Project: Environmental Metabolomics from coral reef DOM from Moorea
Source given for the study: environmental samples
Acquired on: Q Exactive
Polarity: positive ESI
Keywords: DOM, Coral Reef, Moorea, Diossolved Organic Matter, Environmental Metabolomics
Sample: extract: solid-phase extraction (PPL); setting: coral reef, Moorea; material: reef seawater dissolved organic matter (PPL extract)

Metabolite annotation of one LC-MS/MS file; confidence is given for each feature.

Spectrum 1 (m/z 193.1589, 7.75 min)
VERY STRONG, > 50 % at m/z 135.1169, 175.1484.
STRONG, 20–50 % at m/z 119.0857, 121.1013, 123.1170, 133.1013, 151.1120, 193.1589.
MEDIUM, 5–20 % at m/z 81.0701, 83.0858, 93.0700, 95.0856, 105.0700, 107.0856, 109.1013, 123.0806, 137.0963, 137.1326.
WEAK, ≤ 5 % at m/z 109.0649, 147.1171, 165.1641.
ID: Composition C13H21O+; not identified further.
Peak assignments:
  193.1589: C13H21O+ (precursor)
  175.1484: C13H19+ (H2O lost)
  137.1326: C10H17+ (C3H4O lost)
  137.0963: C9H13O+ (C4H8 lost)
  133.1013: C10H13+ (C3H8O lost)
  123.0806: C8H11O+ (C5H10 lost)
  119.0857: C9H11+ (C4H10O lost)
  109.1013: C8H13+ (C5H8O lost)
  107.0856: C8H11+ (C5H10O lost)
  105.0700: C8H9+ (C5H12O lost)
  95.0856: C7H11+ (C6H10O lost)
  93.0700: C7H9+ (C6H12O lost)
  83.0858: C6H11+ (C7H10O lost)
  81.0701: C6H9+ (C7H12O lost)

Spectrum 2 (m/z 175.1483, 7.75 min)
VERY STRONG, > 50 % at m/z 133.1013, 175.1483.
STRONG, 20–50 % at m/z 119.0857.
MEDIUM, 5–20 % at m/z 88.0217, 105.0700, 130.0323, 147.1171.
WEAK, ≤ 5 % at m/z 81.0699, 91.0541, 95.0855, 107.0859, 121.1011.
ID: Composition C13H19+; not identified further.
Candidates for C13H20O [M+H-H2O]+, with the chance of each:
  2,5,5-trimethyl-1,3,6,7-tetrahydronaphthalen-2-ol, CC1(O)CC=C2C(=CCCC2(C)C)C1 (12%)
  CC1=CC2=CC(O)CC(C)(C)C2CC1 (in silico) (3%)
  other (85%)
Peak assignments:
  175.1483: C13H19+ (precursor)
  147.1171: C11H15+ (C2H4 lost)
  133.1013: C10H13+ (C3H6 lost)
  119.0857: C9H11+ (C4H8 lost)
  107.0859: C8H11+ (C5H8 lost)
  105.0700: C8H9+ (C5H10 lost)
  81.0699: C6H9+ (C7H10 lost)

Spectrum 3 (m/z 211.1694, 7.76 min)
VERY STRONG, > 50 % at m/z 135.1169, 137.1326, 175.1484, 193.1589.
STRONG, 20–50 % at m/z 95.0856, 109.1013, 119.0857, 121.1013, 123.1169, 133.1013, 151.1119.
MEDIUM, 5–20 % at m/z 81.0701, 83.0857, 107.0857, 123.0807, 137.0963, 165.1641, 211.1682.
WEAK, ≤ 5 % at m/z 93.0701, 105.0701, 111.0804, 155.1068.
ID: Composition C13H23O2+; not identified further.
Peak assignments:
  211.1682: C13H23O2+ (precursor)
  193.1589: C13H21O+ (H2O lost)
  175.1484: C13H19+ (2 H2O lost)
  165.1641: C12H21+ (CH2O2 lost)
  137.1326: C10H17+ (C3H6O2 lost)
  137.0963: C9H13O+ (C4H10O lost)
  133.1013: C10H13+ (C3H10O2 lost)
  123.0807: C8H11O+ (C5H12O lost)
  109.1013: C8H13+ (C5H10O2 lost)
  107.0857: C8H11+ (C5H12O2 lost)
  95.0856: C7H11+ (C6H12O2 lost)
  83.0857: C6H11+ (C7H12O2 lost)
  81.0701: C6H9+ (C7H14O2 lost)

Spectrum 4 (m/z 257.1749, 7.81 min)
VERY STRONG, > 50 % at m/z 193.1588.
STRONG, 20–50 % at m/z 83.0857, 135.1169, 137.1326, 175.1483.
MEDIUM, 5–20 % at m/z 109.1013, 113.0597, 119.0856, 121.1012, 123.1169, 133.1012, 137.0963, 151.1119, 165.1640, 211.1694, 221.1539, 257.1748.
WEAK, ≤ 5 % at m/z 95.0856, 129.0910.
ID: Composition C14H25O4+; not identified further.
Peak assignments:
  257.1748: C14H25O4+ (precursor)
  221.1539: C14H21O2+ (2 H2O lost)
  211.1694: C13H23O2+ (CH2O2 lost)
  193.1588: C13H21O+ (CH2O2 + H2O lost)
  175.1483: C13H19+ (CH6O4 lost)
  165.1640: C12H21+ (C2H4O4 lost)
  137.1326: C10H17+ (C4H8O4 lost)
  137.0963: C9H13O+ (C5H12O3 lost)
  133.1012: C10H13+ (C4H12O4 lost)
  129.0910: C7H13O2+ (C7H12O2 lost)
  119.0856: C9H11+ (C5H14O4 lost)
  113.0597: C6H9O2+ (C8H16O2 lost)
  109.1013: C8H13+ (C6H12O4 lost)
  95.0856: C7H11+ (C7H14O4 lost)
  83.0857: C6H11+ (C8H14O4 lost)

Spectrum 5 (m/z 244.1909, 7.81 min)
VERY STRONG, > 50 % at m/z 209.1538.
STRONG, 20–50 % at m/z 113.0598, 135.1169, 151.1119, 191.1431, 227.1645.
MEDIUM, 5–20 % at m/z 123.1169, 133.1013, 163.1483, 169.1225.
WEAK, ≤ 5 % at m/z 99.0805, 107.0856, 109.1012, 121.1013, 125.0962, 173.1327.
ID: Likely formula C13H22O3 ([M+NH4]+, ion C13H26NO3+).
Peak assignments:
  227.1645: C13H23O3+ (NH3 lost)
  209.1538: C13H21O2+ (H2O + NH3 lost)
  191.1431: C13H19O+ (2 H2O + NH3 lost)
  169.1225: C10H17O2+ (C3H9NO lost)
  163.1483: C12H19+ (CH7NO3 lost)
  133.1013: C10H13+ (C3H13NO3 lost)
  113.0598: C6H9O2+ (C7H17NO lost)
  107.0856: C8H11+ (C5H15NO3 lost)

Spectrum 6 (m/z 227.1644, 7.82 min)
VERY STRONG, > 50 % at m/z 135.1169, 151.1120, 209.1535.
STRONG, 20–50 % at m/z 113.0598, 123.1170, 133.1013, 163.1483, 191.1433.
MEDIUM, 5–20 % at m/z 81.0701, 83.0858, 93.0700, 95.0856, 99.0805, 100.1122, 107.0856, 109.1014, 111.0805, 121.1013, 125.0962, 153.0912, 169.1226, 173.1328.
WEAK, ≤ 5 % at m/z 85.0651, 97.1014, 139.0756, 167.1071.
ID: Likely formula C13H22O3 ([M+H]+, ion C13H23O3+).
Peak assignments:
  209.1535: C13H21O2+ (H2O lost)
  191.1433: C13H19O+ (2 H2O lost)
  173.1328: C13H17+ (3 H2O lost)
  169.1226: C10H17O2+ (C3H6O lost)
  163.1483: C12H19+ (CH2O2 + H2O lost)
  153.0912: C9H13O2+ (C4H10O lost)
  133.1013: C10H13+ (C3H10O3 lost)
  125.0962: C8H13O+ (C5H10O2 lost)
  113.0598: C6H9O2+ (C7H14O lost)
  111.0805: C7H11O+ (C6H12O2 lost)
  109.1014: C8H13+ (C5H10O3 lost)
  107.0856: C8H11+ (C5H12O3 lost)
  99.0805: C6H11O+ (C7H12O2 lost)
  97.1014: C7H13+ (C6H10O3 lost)
  95.0856: C7H11+ (C6H12O3 lost)
  93.0700: C7H9+ (C6H14O3 lost)
  83.0858: C6H11+ (C7H12O3 lost)
  81.0701: C6H9+ (C7H14O3 lost)

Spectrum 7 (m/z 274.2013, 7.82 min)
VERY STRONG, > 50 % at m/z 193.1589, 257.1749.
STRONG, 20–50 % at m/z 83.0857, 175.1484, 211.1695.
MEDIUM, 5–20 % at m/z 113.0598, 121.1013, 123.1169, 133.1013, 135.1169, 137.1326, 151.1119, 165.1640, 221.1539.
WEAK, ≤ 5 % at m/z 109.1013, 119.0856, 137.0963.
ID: Composition C14H28NO4+; not identified further.
Peak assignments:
  257.1749: C14H25O4+ (NH3 lost)
  221.1539: C14H21O2+ (2 H2O + NH3 lost)
  211.1695: C13H23O2+ (CH5NO2 lost)
  193.1589: C13H21O+ (CH7NO3 lost)
  175.1484: C13H19+ (CH9NO4 lost)
  165.1640: C12H21+ (C2H7NO4 lost)
  137.1326: C10H17+ (C4H11NO4 lost)
  133.1013: C10H13+ (C4H15NO4 lost)
  119.0856: C9H11+ (C5H17NO4 lost)
  113.0598: C6H9O2+ (C8H19NO2 lost)
  109.1013: C8H13+ (C6H15NO4 lost)
  83.0857: C6H11+ (C8H17NO4 lost)

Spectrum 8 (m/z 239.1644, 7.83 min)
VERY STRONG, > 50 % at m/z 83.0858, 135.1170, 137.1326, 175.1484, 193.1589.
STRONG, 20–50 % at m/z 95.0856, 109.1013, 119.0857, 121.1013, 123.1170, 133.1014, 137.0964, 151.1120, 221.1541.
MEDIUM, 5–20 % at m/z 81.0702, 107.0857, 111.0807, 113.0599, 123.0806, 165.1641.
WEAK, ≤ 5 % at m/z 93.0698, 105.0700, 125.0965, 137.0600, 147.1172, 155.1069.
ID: Likely formula C14H22O3 ([M+H]+, ion C14H23O3+).
Peak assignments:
  221.1541: C14H21O2+ (H2O lost)
  193.1589: C13H21O+ (CH2O2 lost)
  175.1484: C13H19+ (CH2O2 + H2O lost)
  165.1641: C12H21+ (C2H2O3 lost)
  137.1326: C10H17+ (C4H6O3 lost)
  137.0964: C9H13O+ (C5H10O2 lost)
  133.1014: C10H13+ (C4H10O3 lost)
  123.0806: C8H11O+ (C6H12O2 lost)
  119.0857: C9H11+ (C5H12O3 lost)
  113.0599: C6H9O2+ (C8H14O lost)
  111.0807: C7H11O+ (C7H12O2 lost)
  109.1013: C8H13+ (C6H10O3 lost)
  107.0857: C8H11+ (C6H12O3 lost)
  105.0700: C8H9+ (C6H14O3 lost)
  95.0856: C7H11+ (C7H12O3 lost)
  83.0858: C6H11+ (C8H12O3 lost)
  81.0702: C6H9+ (C8H14O3 lost)

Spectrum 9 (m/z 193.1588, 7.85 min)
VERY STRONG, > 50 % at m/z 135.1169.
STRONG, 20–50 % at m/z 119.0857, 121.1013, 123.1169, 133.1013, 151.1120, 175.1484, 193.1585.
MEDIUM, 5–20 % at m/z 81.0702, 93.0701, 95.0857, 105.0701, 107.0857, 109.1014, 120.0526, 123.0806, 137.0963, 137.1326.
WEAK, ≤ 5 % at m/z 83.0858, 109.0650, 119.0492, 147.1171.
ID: Composition C13H21O+; not identified further.
Peak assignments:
  193.1585: C13H21O+ (precursor)
  175.1484: C13H19+ (H2O lost)
  147.1171: C11H15+ (C2H6O lost)
  137.1326: C10H17+ (C3H4O lost)
  137.0963: C9H13O+ (C4H8 lost)
  133.1013: C10H13+ (C3H8O lost)
  123.0806: C8H11O+ (C5H10 lost)
  119.0857: C9H11+ (C4H10O lost)
  109.1014: C8H13+ (C5H8O lost)
  107.0857: C8H11+ (C5H10O lost)
  105.0701: C8H9+ (C5H12O lost)
  95.0857: C7H11+ (C6H10O lost)
  93.0701: C7H9+ (C6H12O lost)
  83.0858: C6H11+ (C7H10O lost)
  81.0702: C6H9+ (C7H12O lost)

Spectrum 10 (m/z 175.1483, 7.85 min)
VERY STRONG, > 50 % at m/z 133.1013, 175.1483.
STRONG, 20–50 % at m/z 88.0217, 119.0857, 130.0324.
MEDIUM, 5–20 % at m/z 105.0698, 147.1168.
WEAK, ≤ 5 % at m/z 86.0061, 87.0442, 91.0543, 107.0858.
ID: Composition C13H19+; not identified further.
Candidates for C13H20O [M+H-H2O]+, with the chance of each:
  2,5,5-trimethyl-1,3,6,7-tetrahydronaphthalen-2-ol, CC1(O)CC=C2C(=CCCC2(C)C)C1 (12%)
  CC1=CC2=CC(O)CC(C)(C)C2CC1 (in silico) (3%)
  other (85%)
Peak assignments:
  175.1483: C13H19+ (precursor)
  147.1168: C11H15+ (C2H4 lost)
  133.1013: C10H13+ (C3H6 lost)
  119.0857: C9H11+ (C4H8 lost)
  105.0698: C8H9+ (C5H10 lost)

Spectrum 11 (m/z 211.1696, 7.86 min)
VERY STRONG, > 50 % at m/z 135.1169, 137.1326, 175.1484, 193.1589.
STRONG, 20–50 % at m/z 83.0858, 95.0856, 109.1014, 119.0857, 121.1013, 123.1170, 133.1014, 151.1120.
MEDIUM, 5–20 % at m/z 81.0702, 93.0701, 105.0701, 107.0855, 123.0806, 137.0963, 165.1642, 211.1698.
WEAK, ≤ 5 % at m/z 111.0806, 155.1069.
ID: Composition C13H23O2+; not identified further.
Peak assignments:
  211.1698: C13H23O2+ (precursor)
  193.1589: C13H21O+ (H2O lost)
  175.1484: C13H19+ (2 H2O lost)
  165.1642: C12H21+ (CH2O2 lost)
  137.1326: C10H17+ (C3H6O2 lost)
  137.0963: C9H13O+ (C4H10O lost)
  133.1014: C10H13+ (C3H10O2 lost)
  123.0806: C8H11O+ (C5H12O lost)
  111.0806: C7H11O+ (C6H12O lost)
  109.1014: C8H13+ (C5H10O2 lost)
  107.0855: C8H11+ (C5H12O2 lost)
  105.0701: C8H9+ (C5H14O2 lost)
  95.0856: C7H11+ (C6H12O2 lost)
  93.0701: C7H9+ (C6H14O2 lost)
  83.0858: C6H11+ (C7H12O2 lost)
  81.0702: C6H9+ (C7H14O2 lost)

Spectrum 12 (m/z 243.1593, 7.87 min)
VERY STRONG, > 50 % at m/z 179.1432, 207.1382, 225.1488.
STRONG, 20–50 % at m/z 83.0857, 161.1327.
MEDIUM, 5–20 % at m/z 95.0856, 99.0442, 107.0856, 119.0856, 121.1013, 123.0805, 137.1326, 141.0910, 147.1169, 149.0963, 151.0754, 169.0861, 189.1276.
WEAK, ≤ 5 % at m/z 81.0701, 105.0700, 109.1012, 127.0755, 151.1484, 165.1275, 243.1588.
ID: Likely formula C13H22O4 ([M+H]+, ion C13H23O4+).
Peak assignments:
  243.1588: C13H23O4+ (precursor)
  225.1488: C13H21O3+ (H2O lost)
  207.1382: C13H19O2+ (2 H2O lost)
  189.1276: C13H17O+ (3 H2O lost)
  179.1432: C12H19O+ (CH2O2 + H2O lost)
  169.0861: C9H13O3+ (C4H10O lost)
  165.1275: C11H17O+ (C2H6O3 lost)
  161.1327: C12H17+ (CH6O4 lost)
  149.0963: C10H13O+ (C3H10O3 lost)
  147.1169: C11H15+ (C2H8O4 lost)
  141.0910: C8H13O2+ (C5H10O2 lost)
  137.1326: C10H17+ (C3H6O4 lost)
  123.0805: C8H11O+ (C5H12O3 lost)
  119.0856: C9H11+ (C4H12O4 lost)
  107.0856: C8H11+ (C5H12O4 lost)
  99.0442: C5H7O2+ (C8H16O2 lost)
  95.0856: C7H11+ (C6H12O4 lost)
  83.0857: C6H11+ (C7H12O4 lost)
  81.0701: C6H9+ (C7H14O4 lost)

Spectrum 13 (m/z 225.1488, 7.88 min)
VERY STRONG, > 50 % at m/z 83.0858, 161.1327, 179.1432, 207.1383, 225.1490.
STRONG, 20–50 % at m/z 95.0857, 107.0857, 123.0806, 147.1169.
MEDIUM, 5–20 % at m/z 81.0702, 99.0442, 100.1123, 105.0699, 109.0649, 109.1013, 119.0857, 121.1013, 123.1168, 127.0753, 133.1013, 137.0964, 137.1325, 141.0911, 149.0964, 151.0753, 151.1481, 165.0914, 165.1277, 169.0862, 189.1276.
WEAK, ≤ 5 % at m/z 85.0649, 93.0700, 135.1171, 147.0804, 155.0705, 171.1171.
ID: Composition C13H21O3+; not identified further.
Peak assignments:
  225.1490: C13H21O3+ (precursor)
  207.1383: C13H19O2+ (H2O lost)
  189.1276: C13H17O+ (2 H2O lost)
  179.1432: C12H19O+ (CH2O2 lost)
  171.1171: C13H15+ (3 H2O lost)
  169.0862: C9H13O3+ (C4H8 lost)
  165.1277: C11H17O+ (C2H4O2 lost)
  165.0914: C10H13O2+ (C3H8O lost)
  161.1327: C12H17+ (CH2O2 + H2O lost)
  151.1481: C11H19+ (C2H2O3 lost)
  151.0753: C9H11O2+ (C4H10O lost)
  149.0964: C10H13O+ (C3H8O2 lost)
  147.1169: C11H15+ (C2H6O3 lost)
  141.0911: C8H13O2+ (C5H8O lost)
  137.1325: C10H17+ (C3H4O3 lost)
  137.0964: C9H13O+ (C4H8O2 lost)
  133.1013: C10H13+ (C3H8O3 lost)
  127.0753: C7H11O2+ (C6H10O lost)
  123.0806: C8H11O+ (C5H10O2 lost)
  119.0857: C9H11+ (C4H10O3 lost)
  109.1013: C8H13+ (C5H8O3 lost)
  109.0649: C7H9O+ (C6H12O2 lost)
  107.0857: C8H11+ (C5H10O3 lost)
  105.0699: C8H9+ (C5H12O3 lost)
  99.0442: C5H7O2+ (C8H14O lost)
  95.0857: C7H11+ (C6H10O3 lost)
  93.0700: C7H9+ (C6H12O3 lost)
  83.0858: C6H11+ (C7H10O3 lost)
  81.0702: C6H9+ (C7H12O3 lost)

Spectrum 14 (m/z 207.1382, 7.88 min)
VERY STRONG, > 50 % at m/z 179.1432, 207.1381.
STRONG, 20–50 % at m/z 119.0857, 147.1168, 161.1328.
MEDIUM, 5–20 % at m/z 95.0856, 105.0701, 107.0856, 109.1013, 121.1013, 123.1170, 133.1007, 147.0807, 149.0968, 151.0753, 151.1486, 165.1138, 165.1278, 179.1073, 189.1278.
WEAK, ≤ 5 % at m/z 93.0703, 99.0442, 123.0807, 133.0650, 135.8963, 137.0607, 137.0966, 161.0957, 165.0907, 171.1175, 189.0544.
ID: Composition C13H19O2+; not identified further.
Peak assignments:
  207.1381: C13H19O2+ (precursor)
  189.1278: C13H17O+ (H2O lost)
  179.1432: C12H19O+ (CO lost)
  179.1073: C11H15O2+ (C2H4 lost)
  165.1278: C11H17O+ (C2H2O lost)
  165.0907: C10H13O2+ (C3H6 lost)
  161.1328: C12H17+ (CH2O2 lost)
  151.1486: C11H19+ (C2O2 lost)
  151.0753: C9H11O2+ (C4H8 lost)
  149.0968: C10H13O+ (C3H6O lost)
  147.1168: C11H15+ (C2H4O2 lost)
  147.0807: C10H11O+ (C3H8O lost)
  137.0966: C9H13O+ (C4H6O lost)
  133.1007: C10H13+ (C3H6O2 lost)
  133.0650: C9H9O+ (C4H10O lost)
  123.0807: C8H11O+ (C5H8O lost)
  119.0857: C9H11+ (C4H8O2 lost)
  109.1013: C8H13+ (C5H6O2 lost)
  107.0856: C8H11+ (C5H8O2 lost)
  105.0701: C8H9+ (C5H10O2 lost)
  99.0442: C5H7O2+ (C8H12 lost)
  95.0856: C7H11+ (C6H8O2 lost)

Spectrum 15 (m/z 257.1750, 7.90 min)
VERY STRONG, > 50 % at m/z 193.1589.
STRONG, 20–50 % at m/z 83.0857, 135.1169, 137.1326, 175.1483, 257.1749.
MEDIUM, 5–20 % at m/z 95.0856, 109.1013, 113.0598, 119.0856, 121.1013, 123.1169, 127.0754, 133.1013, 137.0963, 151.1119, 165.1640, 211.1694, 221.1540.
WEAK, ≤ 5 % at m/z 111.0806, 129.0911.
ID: Composition C14H25O4+; not identified further.
Peak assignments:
  257.1749: C14H25O4+ (precursor)
  221.1540: C14H21O2+ (2 H2O lost)
  211.1694: C13H23O2+ (CH2O2 lost)
  193.1589: C13H21O+ (CH2O2 + H2O lost)
  175.1483: C13H19+ (CH6O4 lost)
  165.1640: C12H21+ (C2H4O4 lost)
  137.1326: C10H17+ (C4H8O4 lost)
  137.0963: C9H13O+ (C5H12O3 lost)
  133.1013: C10H13+ (C4H12O4 lost)
  129.0911: C7H13O2+ (C7H12O2 lost)
  127.0754: C7H11O2+ (C7H14O2 lost)
  119.0856: C9H11+ (C5H14O4 lost)
  113.0598: C6H9O2+ (C8H16O2 lost)
  109.1013: C8H13+ (C6H12O4 lost)
  95.0856: C7H11+ (C7H14O4 lost)
  83.0857: C6H11+ (C8H14O4 lost)

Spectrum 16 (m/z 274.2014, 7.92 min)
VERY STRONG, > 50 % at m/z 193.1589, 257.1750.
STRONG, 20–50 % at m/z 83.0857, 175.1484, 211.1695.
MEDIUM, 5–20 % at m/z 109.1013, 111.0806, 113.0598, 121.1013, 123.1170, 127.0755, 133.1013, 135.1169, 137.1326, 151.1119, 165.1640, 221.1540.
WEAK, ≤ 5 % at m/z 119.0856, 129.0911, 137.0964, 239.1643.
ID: Composition C14H28NO4+; not identified further.
Peak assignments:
  257.1750: C14H25O4+ (NH3 lost)
  221.1540: C14H21O2+ (2 H2O + NH3 lost)
  211.1695: C13H23O2+ (CH5NO2 lost)
  193.1589: C13H21O+ (CH7NO3 lost)
  175.1484: C13H19+ (CH9NO4 lost)
  165.1640: C12H21+ (C2H7NO4 lost)
  137.1326: C10H17+ (C4H11NO4 lost)
  133.1013: C10H13+ (C4H15NO4 lost)
  127.0755: C7H11O2+ (C7H17NO2 lost)
  119.0856: C9H11+ (C5H17NO4 lost)
  113.0598: C6H9O2+ (C8H19NO2 lost)
  111.0806: C7H11O+ (C7H17NO3 lost)
  109.1013: C8H13+ (C6H15NO4 lost)
  83.0857: C6H11+ (C8H17NO4 lost)

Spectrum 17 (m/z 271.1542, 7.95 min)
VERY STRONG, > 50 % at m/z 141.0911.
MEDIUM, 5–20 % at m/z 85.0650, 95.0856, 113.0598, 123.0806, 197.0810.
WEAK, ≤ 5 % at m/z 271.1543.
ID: Ion formula probably C14H23O5+.
Peak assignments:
  271.1543: C14H23O5+ (precursor)
  197.0810: C10H13O4+ (C4H10O lost)
  141.0911: C8H13O2+ (C6H10O3 lost)
  123.0806: C8H11O+ (C6H12O4 lost)
  113.0598: C6H9O2+ (C8H14O3 lost)
  95.0856: C7H11+ (C7H12O5 lost)
  85.0650: C5H9O+ (C9H14O4 lost)

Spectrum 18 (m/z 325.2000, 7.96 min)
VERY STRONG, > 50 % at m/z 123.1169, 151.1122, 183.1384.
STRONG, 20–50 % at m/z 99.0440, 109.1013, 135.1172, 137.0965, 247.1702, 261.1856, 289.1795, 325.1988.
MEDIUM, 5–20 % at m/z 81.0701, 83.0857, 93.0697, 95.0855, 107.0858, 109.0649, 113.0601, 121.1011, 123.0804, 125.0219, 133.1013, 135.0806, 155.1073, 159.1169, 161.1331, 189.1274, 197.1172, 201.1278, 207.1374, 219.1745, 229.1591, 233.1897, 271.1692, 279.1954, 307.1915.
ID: Composition C18H29O5+; not identified further. Another ion of the same compound would help confirm this.
Peak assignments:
  325.1988: C18H29O5+ (precursor)
  307.1915: C18H27O4+ (H2O lost)
  289.1795: C18H25O3+ (2 H2O lost)
  279.1954: C17H27O3+ (CH2O2 lost)
  271.1692: C18H23O2+ (3 H2O lost)
  261.1856: C17H25O2+ (CH2O2 + H2O lost)
  247.1702: C16H23O2+ (C2H6O3 lost)
  233.1897: C16H25O+ (C2H4O4 lost)
  229.1591: C16H21O+ (C2H8O4 lost)
  219.1745: C15H23O+ (C3H6O4 lost)
  207.1374: C13H19O2+ (C5H10O3 lost)
  197.1172: C11H17O3+ (C7H12O2 lost)
  189.1274: C13H17O+ (C5H12O4 lost)
  183.1384: C11H19O2+ (C7H10O3 lost)
  161.1331: C12H17+ (C6H12O5 lost)
  159.1169: C12H15+ (C6H14O5 lost)
  155.1073: C9H15O2+ (C9H14O3 lost)
  137.0965: C9H13O+ (C9H16O4 lost)
  135.0806: C9H11O+ (C9H18O4 lost)
  133.1013: C10H13+ (C8H16O5 lost)
  123.0804: C8H11O+
  113.0601: C6H9O2+
  109.1013: C8H13+
  109.0649: C7H9O+
  107.0858: C8H11+
  99.0440: C5H7O2+
  95.0855: C7H11+
  93.0697: C7H9+
  83.0857: C6H11+
  81.0701: C6H9+
